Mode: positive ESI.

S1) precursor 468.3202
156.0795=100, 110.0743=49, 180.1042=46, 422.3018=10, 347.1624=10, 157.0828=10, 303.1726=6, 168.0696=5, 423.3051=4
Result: Level 3: C28H41N3O3 | [M+H]+ | *NC(Cc1ncc[nH]1)C(=O)O with * = one 22:5 acyl chain or isomer. Retention time: 4.3 min.

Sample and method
Source: Mus musculus
Mass spectrometer: impact
Study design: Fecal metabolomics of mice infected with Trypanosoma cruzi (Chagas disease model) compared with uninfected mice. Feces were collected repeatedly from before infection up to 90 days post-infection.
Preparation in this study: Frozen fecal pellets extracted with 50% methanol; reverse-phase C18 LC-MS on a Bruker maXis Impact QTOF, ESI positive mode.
Run details: extract: 50% methanol; latitude and longitude as deposited: 32.84 N, 117.26 W; material: feces; time: day 49 post-infection; treatment: Trypanosoma cruzi infection (CL+Luc); method: LC-MS C18 positive ESI, maXis Impact; health: Chagas disease (infected); infection phase: post
